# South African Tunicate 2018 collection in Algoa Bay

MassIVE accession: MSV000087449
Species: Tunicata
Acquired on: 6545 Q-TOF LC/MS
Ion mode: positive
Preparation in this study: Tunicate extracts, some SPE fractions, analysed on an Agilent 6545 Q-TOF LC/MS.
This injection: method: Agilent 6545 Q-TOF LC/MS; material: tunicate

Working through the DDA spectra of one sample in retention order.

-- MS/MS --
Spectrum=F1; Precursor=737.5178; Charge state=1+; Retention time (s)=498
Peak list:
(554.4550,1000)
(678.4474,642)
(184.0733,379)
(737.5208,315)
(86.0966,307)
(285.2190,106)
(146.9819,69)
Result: C39H75N2NaO7P+; most likely C39H75N2O7P as [M+Na]+. No structure assigned. (p = 0.92)

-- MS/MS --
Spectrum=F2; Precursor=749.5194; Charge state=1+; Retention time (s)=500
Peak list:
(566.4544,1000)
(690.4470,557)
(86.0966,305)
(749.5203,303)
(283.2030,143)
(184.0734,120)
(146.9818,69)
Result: Fragment formulas: 690.4470 C37H66NNaO7P+, 86.0966 C5H12N+. Lipid SM 35:4;O3 (C40H75N2O7P, [M+Na]+); chains and positions are not fixed. (p = 0.92)

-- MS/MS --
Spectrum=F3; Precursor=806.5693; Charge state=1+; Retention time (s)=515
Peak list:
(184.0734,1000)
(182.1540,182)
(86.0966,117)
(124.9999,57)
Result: [M+H]+ of PC 38:6, C46H80NO8P (rule-based lipid annotation).

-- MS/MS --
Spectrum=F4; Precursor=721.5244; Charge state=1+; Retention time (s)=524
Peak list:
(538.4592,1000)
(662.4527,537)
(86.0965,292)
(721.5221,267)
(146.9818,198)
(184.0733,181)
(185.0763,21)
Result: C39H75N2NaO6P+; most likely C39H75N2O6P as [M+Na]+. No structure assigned. (p = 0.97)

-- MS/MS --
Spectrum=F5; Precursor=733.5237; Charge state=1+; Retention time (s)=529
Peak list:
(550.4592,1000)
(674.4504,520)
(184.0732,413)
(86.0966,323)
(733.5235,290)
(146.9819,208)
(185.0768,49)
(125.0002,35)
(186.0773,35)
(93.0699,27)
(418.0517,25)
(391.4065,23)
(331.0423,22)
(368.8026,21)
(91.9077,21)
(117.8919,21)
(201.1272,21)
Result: Lipid SM 35:4;O2 (C40H75N2O6P, [M+Na]+); chains and positions are not fixed. (p = 0.92)

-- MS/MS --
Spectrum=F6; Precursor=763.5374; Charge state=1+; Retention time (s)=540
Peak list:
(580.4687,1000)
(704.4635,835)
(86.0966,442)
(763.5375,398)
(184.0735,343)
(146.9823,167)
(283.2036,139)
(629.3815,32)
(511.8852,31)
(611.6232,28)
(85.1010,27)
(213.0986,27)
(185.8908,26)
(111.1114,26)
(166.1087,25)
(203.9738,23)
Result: Main product ions: 704.4635 C38H68NNaO7P+, 146.9823 C2H5NaO4P+, 86.0966 C5H12N+. Lipid SM 36:4;O3 (C41H77N2O7P, [M+Na]+); chains and positions are not fixed. (p = 0.92)

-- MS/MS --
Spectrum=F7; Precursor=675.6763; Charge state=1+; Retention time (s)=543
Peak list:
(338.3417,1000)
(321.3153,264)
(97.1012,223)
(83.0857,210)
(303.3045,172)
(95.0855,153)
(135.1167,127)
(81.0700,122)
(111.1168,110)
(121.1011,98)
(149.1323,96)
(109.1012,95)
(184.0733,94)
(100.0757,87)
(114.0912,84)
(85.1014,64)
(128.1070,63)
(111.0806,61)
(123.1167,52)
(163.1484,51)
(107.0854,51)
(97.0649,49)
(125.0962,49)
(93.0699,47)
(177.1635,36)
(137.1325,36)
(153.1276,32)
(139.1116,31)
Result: Assigned ions: 338.3417 C22H44NO+, 321.3153 C22H41O+, 97.1012 C7H13+, 83.0857 C6H11+. Composition C44H87N2O2+; not identified further. (p = 0.99)

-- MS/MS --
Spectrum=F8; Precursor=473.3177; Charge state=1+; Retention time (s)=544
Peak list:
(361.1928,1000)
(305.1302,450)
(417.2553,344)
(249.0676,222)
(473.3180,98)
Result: Fragment formulas: 417.2553 C25H38O3P+, 361.1928 C21H30O3P+, 305.1302 C17H22O3P+, 249.0676 C13H14O3P+. C29H46O3P+; most likely C29H45O3P as [M+H]+. No structure assigned. (p = 0.93).
Possible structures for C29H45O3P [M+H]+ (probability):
  0.25 CC(C)(C)c1ccc(OP(C)(=O)Oc2ccc(C(C)(C)C)cc2C(C)(C)C)c(C(C)(C)C)c1
  0.14 bis(2,4-ditert-butylphenyl) methyl phosphite, COP(Oc1ccc(C(C)(C)C)cc1C(C)(C)C)Oc1ccc(C(C)(C)C)cc1C(C)(C)C
  0.11 Cc1cc(C(C)(C)C)c(OP(O)Oc2ccc(C(C)(C)C)cc2C(C)(C)C)c(C(C)(C)C)c1
  0.50 none of these

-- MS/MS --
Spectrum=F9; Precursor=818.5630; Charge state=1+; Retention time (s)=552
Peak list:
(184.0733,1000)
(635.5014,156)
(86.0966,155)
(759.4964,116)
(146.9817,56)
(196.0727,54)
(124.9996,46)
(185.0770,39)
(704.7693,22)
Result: Composition C45H82NNaO8P+; not identified further. Class: Glycerophospholipids. (p = 0.97)

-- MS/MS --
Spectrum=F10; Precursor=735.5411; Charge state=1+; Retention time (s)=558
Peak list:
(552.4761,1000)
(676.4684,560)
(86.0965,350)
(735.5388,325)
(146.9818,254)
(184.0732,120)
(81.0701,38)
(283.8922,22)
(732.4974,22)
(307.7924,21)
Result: Lipid SM 35:3;O2 (C40H77N2O6P, [M+Na]+); chains and positions are not fixed. (p = 0.95)

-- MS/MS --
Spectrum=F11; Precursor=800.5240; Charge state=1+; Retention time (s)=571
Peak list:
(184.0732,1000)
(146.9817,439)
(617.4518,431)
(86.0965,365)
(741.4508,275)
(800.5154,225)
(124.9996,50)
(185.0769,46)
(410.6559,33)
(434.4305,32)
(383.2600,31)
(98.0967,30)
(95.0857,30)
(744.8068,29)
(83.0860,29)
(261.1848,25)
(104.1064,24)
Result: Composition C44H76NNaO8P+; not identified further. (p = 0.98)

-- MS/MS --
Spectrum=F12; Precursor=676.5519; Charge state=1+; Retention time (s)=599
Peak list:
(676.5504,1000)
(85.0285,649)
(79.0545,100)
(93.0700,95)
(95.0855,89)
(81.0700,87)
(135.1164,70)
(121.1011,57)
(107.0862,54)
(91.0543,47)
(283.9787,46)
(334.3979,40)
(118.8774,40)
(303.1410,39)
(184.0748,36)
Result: Precursor ion composition C41H74NO6+; no structure assigned.

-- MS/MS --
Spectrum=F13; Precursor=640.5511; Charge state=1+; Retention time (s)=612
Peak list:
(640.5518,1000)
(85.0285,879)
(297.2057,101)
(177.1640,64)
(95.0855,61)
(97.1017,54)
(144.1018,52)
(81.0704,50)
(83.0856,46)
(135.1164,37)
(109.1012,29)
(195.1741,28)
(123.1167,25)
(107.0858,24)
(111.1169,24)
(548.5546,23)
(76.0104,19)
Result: Formula only (level 4): ion C38H74NO6+; adduct uncertain.

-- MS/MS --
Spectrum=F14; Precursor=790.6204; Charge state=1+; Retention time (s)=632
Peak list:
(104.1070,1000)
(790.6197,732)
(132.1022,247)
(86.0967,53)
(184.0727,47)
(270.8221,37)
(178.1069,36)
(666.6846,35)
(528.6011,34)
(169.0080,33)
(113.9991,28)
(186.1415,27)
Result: Composition C47H84NO8+; not identified further. (p = 0.96)
